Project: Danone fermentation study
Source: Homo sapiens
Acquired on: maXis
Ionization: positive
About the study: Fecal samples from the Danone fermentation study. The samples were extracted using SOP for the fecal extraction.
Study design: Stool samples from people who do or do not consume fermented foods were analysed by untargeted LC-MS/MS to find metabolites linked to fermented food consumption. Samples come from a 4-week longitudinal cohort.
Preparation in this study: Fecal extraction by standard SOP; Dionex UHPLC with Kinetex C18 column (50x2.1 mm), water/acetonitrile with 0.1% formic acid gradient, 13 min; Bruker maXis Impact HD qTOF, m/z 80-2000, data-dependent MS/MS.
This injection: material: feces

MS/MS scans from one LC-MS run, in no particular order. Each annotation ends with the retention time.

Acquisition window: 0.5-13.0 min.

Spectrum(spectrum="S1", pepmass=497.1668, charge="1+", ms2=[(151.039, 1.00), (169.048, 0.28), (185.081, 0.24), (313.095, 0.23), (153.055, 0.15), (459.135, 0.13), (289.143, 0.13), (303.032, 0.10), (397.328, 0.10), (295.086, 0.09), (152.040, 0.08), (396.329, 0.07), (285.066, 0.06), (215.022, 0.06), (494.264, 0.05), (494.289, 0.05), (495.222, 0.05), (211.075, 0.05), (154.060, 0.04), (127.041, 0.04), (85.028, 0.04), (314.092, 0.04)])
Likely formula C23H28O12 ([M+H]+, ion C23H29O12+). (p = 0.96). Elutes at 3.2 min.
Ranked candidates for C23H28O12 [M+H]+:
COc1cc(C(=O)OCC2OC(Oc3cc(OC)c(OC)c(OC)c3)C(O)C(O)C2O)ccc1O, p=0.45
not listed, p=0.55
Peak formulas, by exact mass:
85.028: C4H5O2+
151.039: C8H7O3+
153.055: C8H9O3+
185.081: C9H13O4+
211.075: C14H11O2+
289.143: C17H21O4+

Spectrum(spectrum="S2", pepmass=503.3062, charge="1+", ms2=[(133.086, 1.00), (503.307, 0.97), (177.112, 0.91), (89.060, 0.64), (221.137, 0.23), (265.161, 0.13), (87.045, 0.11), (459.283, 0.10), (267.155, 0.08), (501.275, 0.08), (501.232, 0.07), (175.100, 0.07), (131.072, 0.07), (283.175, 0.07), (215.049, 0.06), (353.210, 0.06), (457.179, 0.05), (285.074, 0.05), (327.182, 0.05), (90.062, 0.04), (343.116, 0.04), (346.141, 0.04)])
C22H46O12, seen as [M+H]+; assigned to undecaethylene glycol, OCCOCCOCCOCCOCCOCCOCCOCCOCCOCCOCCO. Likely class: Organooxygen compounds. (p = 0.92). Elutes at 2.6 min.
Ranked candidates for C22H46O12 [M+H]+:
undecaethylene glycol, OCCOCCOCCOCCOCCOCCOCCOCCOCCOCCOCCO, p=0.92
not listed, p=0.08
Peak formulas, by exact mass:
89.060: C4H9O2+ (*CCOCCO)
133.086: C6H13O3+ (*CCOCCOCCO)
177.112: C8H17O4+ (*CCOCCOCCOCCO)
221.137: C10H21O5+ (*CCOCCOCCOCCOCCO)
283.175: C12H27O7+ (*OCCOCCOCCOCCOCCOCCO)
503.307: precursor

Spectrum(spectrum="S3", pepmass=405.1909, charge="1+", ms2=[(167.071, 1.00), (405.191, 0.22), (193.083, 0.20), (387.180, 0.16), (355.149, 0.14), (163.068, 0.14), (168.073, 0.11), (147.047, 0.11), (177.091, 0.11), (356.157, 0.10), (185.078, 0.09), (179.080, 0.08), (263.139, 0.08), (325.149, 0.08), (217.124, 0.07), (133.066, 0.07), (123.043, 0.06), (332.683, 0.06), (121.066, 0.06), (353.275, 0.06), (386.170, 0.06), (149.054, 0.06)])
Ion formula C22H29O7+; adduct and structure open. (p = 0.99). Elutes at 2.9 min.
Ranked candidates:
5,5'-Dimethoxysecoisolariciresinol, COc1cc(CC(CO)C(CO)Cc2cc(OC)c(O)c(OC)c2)cc(OC)c1O as [M+H-H2O]+, p=0.10
COc1cc(CCC(=O)c2c(O)cc(O)c(CCC(C)C)c2O)cc(OC)c1O as [M+H]+, p=0.08
not listed, p=0.82
Peak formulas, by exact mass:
123.043: C7H7O2+
167.071: C9H11O3+
177.091: C11H13O2+
387.180: C22H27O6+ (loss of H2O)
405.191: precursor

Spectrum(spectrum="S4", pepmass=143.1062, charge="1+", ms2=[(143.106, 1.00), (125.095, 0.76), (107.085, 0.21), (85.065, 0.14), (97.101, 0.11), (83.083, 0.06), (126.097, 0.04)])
Likely formula C8H14O2 ([M+H]+, ion C8H15O2+). Likely class: Lactones. (p = 0.95). Elutes at 0.9 min.
Ranked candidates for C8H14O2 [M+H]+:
CCCC1CCCC(=O)O1, p=0.38
gamma-Octanolactone, CCCCC1CCC(=O)O1, p=0.12
not listed, p=0.50
Peak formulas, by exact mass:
85.065: C5H9O+ (loss of C3H6O)
97.101: C7H13+ (loss of CH2O2)
107.085: C8H11+ (loss of 2 H2O)
125.095: C8H13O+ (loss of H2O)
143.106: precursor

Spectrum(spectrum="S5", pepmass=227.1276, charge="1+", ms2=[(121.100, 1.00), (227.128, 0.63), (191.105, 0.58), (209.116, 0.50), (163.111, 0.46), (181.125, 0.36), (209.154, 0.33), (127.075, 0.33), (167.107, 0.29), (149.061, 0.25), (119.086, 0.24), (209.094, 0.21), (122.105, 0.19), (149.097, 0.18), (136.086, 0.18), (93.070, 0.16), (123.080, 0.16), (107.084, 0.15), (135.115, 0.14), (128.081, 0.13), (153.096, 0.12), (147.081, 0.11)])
Ion formula C12H19O4+; adduct and structure open. (p = 0.99). Elutes at 2.4 min.
Peak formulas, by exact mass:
93.070: C7H9+ (loss of C5H10O4)
119.086: C9H11+ (loss of C3H8O4)
121.100: C9H13+ (loss of C3H6O4)
123.080: C8H11O+ (loss of C4H8O3)
127.075: C7H11O2+ (loss of C5H8O2)
147.081: C10H11O+ (loss of C2H8O3)
149.097: C10H13O+ (loss of C2H6O3)
163.111: C11H15O+ (loss of CH2O2 + H2O)
167.107: C10H15O2+ (loss of C2H4O2)
209.116: C12H17O3+ (loss of H2O)
227.128: precursor

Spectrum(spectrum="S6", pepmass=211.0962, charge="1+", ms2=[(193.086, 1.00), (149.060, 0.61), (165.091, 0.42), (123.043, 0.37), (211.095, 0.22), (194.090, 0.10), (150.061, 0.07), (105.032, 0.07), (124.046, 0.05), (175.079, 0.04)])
Likely formula C11H14O4 ([M+H]+, ion C11H15O4+). (p = 0.99). Elutes at 2.5 min.
Ranked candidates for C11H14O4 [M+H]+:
O=C(O)CCCCc1cc(O)cc(O)c1, p=0.42
5-34DiHydroxyPhenylValeric acid, O=C(O)CCCCc1ccc(O)c(O)c1, p=0.08
not listed, p=0.50
Peak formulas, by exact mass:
123.043: C7H7O2+ (loss of C4H8O2)
149.060: C9H9O2+ (loss of C2H6O2)
165.091: C10H13O2+ (loss of CH2O2)
193.086: C11H13O3+ (loss of H2O)
211.095: precursor

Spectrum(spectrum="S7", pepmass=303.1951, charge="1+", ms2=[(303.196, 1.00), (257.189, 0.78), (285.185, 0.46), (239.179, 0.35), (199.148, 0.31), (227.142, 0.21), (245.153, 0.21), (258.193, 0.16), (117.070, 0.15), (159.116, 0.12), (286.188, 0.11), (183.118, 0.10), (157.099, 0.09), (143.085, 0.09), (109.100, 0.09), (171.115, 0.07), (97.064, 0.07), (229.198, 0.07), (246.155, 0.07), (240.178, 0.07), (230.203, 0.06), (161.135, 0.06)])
Ion formula C19H27O3+; adduct and structure open. (p = 1.00). Elutes at 3.6 min.
Peak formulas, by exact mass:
97.064: C6H9O+
109.100: C8H13+ (loss of C11H14O3)
117.070: C9H9+ (loss of C10H18O3)
143.085: C11H11+ (loss of C8H16O3)
199.148: C15H19+ (loss of C4H8O3)
227.142: C16H19O+ (loss of C3H8O2)
239.179: C18H23+ (loss of CH2O2 + H2O)
245.153: C16H21O2+ (loss of C3H6O)
257.189: C18H25O+ (loss of CH2O2)
285.185: C19H25O2+ (loss of H2O)
303.196: precursor

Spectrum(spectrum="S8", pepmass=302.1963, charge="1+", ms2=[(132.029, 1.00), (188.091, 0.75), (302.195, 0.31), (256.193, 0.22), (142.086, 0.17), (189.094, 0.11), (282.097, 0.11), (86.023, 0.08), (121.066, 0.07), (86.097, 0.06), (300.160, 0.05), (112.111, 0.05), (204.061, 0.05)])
Likely formula C15H27NO5 ([M+H]+, ion C15H28NO5+). Likely class: Carboxylic acids and derivatives. (p = 0.93). Elutes at 2.8 min.
Peak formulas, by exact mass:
86.023: C3H4NO2+
112.111: C7H14N+ (loss of C8H14O5)
132.029: C4H6NO4+ (loss of C11H22O)
142.086: C7H12NO2+ (loss of C8H16O3)
188.091: C8H14NO4+ (loss of C7H14O)
302.195: precursor

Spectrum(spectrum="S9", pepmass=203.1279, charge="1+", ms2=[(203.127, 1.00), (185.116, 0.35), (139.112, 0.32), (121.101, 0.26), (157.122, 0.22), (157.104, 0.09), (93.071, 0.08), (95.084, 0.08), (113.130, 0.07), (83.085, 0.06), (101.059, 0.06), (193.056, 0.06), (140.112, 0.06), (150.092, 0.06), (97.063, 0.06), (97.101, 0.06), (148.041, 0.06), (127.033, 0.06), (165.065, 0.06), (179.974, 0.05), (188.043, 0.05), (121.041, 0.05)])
Ion formula C10H19O4+; adduct and structure open. (p = 1.00). Elutes at 3.4 min.
Peak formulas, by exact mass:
83.085: C6H11+ (loss of C4H8O4)
93.071: C7H9+ (loss of C3H10O4)
97.101: C7H13+ (loss of C3H6O4)
101.059: C5H9O2+ (loss of C5H10O2)
121.101: C9H13+ (loss of CH6O4)
139.112: C9H15O+ (loss of CH2O2 + H2O)
157.122: C9H17O2+ (loss of CH2O2)
185.116: C10H17O3+ (loss of H2O)
203.127: precursor

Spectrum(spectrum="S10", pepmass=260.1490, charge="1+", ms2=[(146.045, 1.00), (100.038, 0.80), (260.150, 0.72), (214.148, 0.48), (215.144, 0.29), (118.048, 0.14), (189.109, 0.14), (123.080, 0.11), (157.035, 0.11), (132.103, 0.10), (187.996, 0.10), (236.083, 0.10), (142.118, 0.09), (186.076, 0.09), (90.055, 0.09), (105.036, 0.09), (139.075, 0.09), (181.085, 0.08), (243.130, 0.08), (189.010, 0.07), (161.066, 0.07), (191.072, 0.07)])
Ion formula C12H22NO5+; adduct and structure open. Likely class: Carboxylic acids and derivatives. (p = 0.90). Elutes at 1.8 min.
Peak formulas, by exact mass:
90.055: C3H8NO2+ (loss of C9H14O3)
100.038: C4H6NO2+ (loss of C8H16O3)
123.080: C8H11O+ (loss of C4H11NO4)
139.075: C8H11O2+ (loss of C4H11NO3)
146.045: C5H8NO4+ (loss of C7H14O)
186.076: C8H12NO4+ (loss of C4H10O)
260.150: precursor

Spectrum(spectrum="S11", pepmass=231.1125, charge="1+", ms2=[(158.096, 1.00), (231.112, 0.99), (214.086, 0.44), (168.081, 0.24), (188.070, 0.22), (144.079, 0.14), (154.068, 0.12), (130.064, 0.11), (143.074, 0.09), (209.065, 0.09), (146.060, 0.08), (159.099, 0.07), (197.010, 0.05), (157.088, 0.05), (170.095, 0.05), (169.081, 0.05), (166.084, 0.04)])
Tentative: Tetrahydroharman-3-carboxylic acid (C13H14N2O2, [M+H]+), CC1NC(C(=O)O)Cc2c1[nH]c1ccccc21, or a close isomer. Belongs to Harmala alkaloids. Elutes at 1.7 min.
Peak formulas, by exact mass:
130.064: C9H8N+ (loss of C4H7NO2)
146.060: C9H8NO+ (loss of C4H7NO)
158.096: C11H12N+ (loss of C2H3NO2)
168.081: C12H10N+ (loss of CH5NO2)
170.095: C12H12N+ (loss of CH3NO2)
188.070: C11H10NO2+ (loss of C2H5N)
214.086: C13H12NO2+ (loss of NH3)
231.112: precursor

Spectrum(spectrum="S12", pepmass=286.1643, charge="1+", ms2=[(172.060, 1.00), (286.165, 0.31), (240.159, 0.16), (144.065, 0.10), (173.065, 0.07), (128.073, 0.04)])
Likely formula C14H23NO5 ([M+H]+, ion C14H24NO5+). Likely class: Carboxylic acids and derivatives. (p = 0.95). Elutes at 2.3 min.
Peak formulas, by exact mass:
144.065: C6H10NO3+ (loss of C8H14O2)
172.060: C7H10NO4+ (loss of C7H14O)
240.159: C13H22NO3+ (loss of CH2O2)
286.165: precursor

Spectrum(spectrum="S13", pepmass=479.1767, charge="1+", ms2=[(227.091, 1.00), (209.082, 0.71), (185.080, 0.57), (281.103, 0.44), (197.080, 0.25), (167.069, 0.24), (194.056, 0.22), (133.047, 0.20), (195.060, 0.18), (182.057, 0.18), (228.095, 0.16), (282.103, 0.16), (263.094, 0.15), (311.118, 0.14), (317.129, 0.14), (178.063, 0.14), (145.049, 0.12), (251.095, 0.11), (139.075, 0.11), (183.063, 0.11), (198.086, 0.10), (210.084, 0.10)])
[M+H]+ of C20H30O13. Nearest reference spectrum Kelampayoside A, COc1cc(OC2OC(COC3OCC(O)(CO)C3O)C(O)C(O)C2O)cc(OC)c1OC; the fit is partial, so an isomer is as likely. The spectrum does not separate it from 2-[(3,4,5-trihydroxyoxan-2-yl)oxymethyl]-6-(3,4,5-trimethoxyphenoxy)oxane-3,4,5-triol (COc1cc(OC2OC(COC3OCC(O)C(O)C3O)C(O)C(O)C2O)cc(OC)c1OC). Elutes at 2.1 min.
Peak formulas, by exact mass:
139.075: C8H11O2+
167.069: C9H11O3+
178.063: C10H10O3+•
182.057: C9H10O4+•
185.080: C9H13O4+
194.056: C10H10O4+•
197.080: C10H13O4+
209.082: C11H13O4+
227.091: C11H15O5+
281.103: C14H17O6+ (loss of C6H14O7)

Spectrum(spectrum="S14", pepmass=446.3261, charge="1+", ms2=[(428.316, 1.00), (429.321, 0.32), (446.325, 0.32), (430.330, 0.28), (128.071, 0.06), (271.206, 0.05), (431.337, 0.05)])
Ion formula C27H44NO4+; adduct and structure open. Likely class: Steroids and steroid derivatives. (p = 1.00). Elutes at 3.6 min.
Peak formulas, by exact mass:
128.071: C6H10NO2+
271.206: C19H27O+ (loss of C8H17NO3)
428.316: C27H42NO3+ (loss of H2O)
446.325: precursor

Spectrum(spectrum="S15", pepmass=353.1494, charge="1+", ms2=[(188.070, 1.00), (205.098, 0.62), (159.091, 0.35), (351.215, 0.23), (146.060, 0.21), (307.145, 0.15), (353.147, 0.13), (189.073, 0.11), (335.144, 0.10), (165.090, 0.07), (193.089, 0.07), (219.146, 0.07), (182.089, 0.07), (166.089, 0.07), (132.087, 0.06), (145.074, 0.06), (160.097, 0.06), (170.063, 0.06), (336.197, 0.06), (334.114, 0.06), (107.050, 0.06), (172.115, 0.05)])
Ion formula C20H21N2O4+; adduct and structure open. Likely class: Carboxylic acids and derivatives. (p = 0.99). Elutes at 3.4 min.
Peak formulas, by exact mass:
146.060: C9H8NO+
159.091: C10H11N2+ (loss of C10H10O4)
165.090: C10H13O2+ (loss of C10H8N2O2)
188.070: C11H10NO2+ (loss of C9H11NO2)
307.145: C19H19N2O2+ (loss of CH2O2)
353.147: precursor

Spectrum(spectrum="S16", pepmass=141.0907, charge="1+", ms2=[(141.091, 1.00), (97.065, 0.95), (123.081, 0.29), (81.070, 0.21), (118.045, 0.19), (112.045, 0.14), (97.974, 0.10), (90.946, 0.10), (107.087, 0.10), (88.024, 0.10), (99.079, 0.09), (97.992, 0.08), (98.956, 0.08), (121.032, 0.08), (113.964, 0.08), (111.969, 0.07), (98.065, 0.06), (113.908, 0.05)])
Ion formula C8H13O2+; adduct and structure open. (p = 0.97). Elutes at 1.1 min.
Peak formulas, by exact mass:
81.070: C6H9+ (loss of C2H4O2)
97.065: C6H9O+ (loss of C2H4O)
123.081: C8H11O+ (loss of H2O)
141.091: precursor

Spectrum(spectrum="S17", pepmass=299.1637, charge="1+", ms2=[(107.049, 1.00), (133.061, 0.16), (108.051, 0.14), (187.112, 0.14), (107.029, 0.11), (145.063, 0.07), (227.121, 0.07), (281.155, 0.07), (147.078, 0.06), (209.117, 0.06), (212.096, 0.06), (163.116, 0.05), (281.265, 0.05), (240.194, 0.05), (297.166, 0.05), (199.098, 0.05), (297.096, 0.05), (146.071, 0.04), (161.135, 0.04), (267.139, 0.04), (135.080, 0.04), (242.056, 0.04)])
Ion formula C19H23O3+; adduct and structure open. (p = 1.00). Elutes at 3.3 min.
Peak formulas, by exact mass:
107.049: C7H7O+ (loss of C12H16O2)
135.080: C9H11O+ (loss of C10H12O2)
187.112: C13H15O+ (loss of C6H8O2)
209.117: C12H17O3+ (loss of C7H6)
281.155: C19H21O2+ (loss of H2O)

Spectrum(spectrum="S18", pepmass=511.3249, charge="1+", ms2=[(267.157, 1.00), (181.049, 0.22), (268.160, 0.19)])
Ion formula C26H48NaO8+; adduct and structure open. (p = 0.98). Elutes at 2.8 min.
Peak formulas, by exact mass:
181.049: C9H9O4+
267.157: C13H24NaO4+

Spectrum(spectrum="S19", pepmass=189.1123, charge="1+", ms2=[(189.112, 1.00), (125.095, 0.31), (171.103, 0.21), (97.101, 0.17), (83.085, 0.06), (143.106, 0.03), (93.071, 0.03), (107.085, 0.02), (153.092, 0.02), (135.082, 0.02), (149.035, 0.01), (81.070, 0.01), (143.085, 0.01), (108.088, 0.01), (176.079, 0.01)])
[M+H]+, C9H16O4, O=C(O)CCCCCCCC(=O)O, Azelaic acid [level 2] Lipid shorthand: FA 9:1;O2. Stereochemistry is not determined. Belongs to Lipids and lipid-like molecules > Fatty Acyls. Elutes at 2.9 min.
Peak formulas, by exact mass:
83.085: C6H11+ (loss of C3H6O4)
97.101: C7H13+ (loss of C2H4O4)
107.085: C8H11+ (loss of CH6O4)
125.095: C8H13O+ (loss of CH2O2 + H2O)
143.106: C8H15O2+ (loss of CH2O2)
189.112: precursor

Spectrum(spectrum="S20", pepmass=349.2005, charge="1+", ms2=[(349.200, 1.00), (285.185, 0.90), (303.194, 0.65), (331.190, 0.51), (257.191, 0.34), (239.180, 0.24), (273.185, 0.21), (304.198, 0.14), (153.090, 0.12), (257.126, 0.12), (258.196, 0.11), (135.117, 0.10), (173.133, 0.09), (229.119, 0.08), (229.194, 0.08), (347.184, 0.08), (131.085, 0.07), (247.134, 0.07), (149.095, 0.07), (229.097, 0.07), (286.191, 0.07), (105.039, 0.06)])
Likely formula C20H28O5 ([M+H]+, ion C20H29O5+). (p = 0.89). Elutes at 3.5 min.
Ranked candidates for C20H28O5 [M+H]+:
Gibberellin A53, C=C1CC23CC1(O)CCC2C1(C)CCCC(C)(C(=O)O)C1C3C(=O)O, p=0.08
C=C1CC23CC1CCC2C1(CO)CCCC(C)(C(=O)O)C1C3C(=O)O, p=0.06
CC1(C(=O)O)CCCC2(C)C1C(C(=O)O)C13CC(CCC21)C1(CO1)C3, p=0.03
not listed, p=0.83
Peak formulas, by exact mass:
131.085: C10H11+
135.117: C10H15+
153.090: C9H13O2+ (loss of C11H16O3)
173.133: C13H17+ (loss of C7H12O5)
229.194: C17H25+ (loss of C3H4O5)
239.180: C18H23+ (loss of C2H6O5)
273.185: C18H25O2+ (loss of C2H4O3)
285.185: C19H25O2+ (loss of CH2O2 + H2O)
303.194: C19H27O3+ (loss of CH2O2)
331.190: C20H27O4+ (loss of H2O)
349.200: precursor

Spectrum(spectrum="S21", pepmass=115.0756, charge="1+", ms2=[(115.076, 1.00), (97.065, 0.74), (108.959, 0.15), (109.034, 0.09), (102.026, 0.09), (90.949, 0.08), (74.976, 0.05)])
Likely formula C6H10O2 ([M+H]+, ion C6H11O2+). (p = 0.91). Elutes at 0.8 min.
Ranked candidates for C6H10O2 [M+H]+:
Caprolactone, O=C1CCCCCO1, p=0.31
5-Hexanolide, CC1CCCC(=O)O1, p=0.04
Hexane-2,5-dione, CC(=O)CCC(C)=O, p=0.04
Gamma-Caprolactone, CCC1CCC(=O)O1, p=0.03
not listed, p=0.58
Peak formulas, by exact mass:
97.065: C6H9O+ (loss of H2O)
115.076: precursor

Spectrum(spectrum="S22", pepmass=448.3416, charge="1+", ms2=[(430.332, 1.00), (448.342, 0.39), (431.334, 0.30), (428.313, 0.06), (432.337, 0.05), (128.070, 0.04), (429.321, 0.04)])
Ion formula C27H46NO4+; adduct and structure open. Likely class: Steroids and steroid derivatives. (p = 1.00). Elutes at 3.4 min.
Peak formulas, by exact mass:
128.070: C6H10NO2+
430.332: C27H44NO3+ (loss of H2O)
448.342: precursor

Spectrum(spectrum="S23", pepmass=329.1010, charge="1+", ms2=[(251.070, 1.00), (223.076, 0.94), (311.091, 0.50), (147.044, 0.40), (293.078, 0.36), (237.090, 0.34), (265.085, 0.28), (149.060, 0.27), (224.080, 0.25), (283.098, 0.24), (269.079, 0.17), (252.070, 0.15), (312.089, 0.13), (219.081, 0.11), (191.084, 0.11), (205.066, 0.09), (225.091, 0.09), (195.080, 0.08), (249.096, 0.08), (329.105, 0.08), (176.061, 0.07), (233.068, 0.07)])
Ion formula C18H17O6+; adduct and structure open. (p = 1.00). Elutes at 3.0 min.
Peak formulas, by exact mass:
147.044: C9H7O2+ (loss of C9H10O4)
149.060: C9H9O2+ (loss of C9H8O4)
195.080: C14H11O+ (loss of C4H6O5)
219.081: C16H11O+ (loss of C2H6O5)
223.076: C15H11O2+ (loss of C3H6O4)
225.091: C15H13O2+ (loss of C3H4O4)
237.090: C16H13O2+ (loss of C2H4O4)
251.070: C16H11O3+ (loss of C2H6O3)
265.085: C17H13O3+ (loss of CH2O2 + H2O)
311.091: C18H15O5+ (loss of H2O)
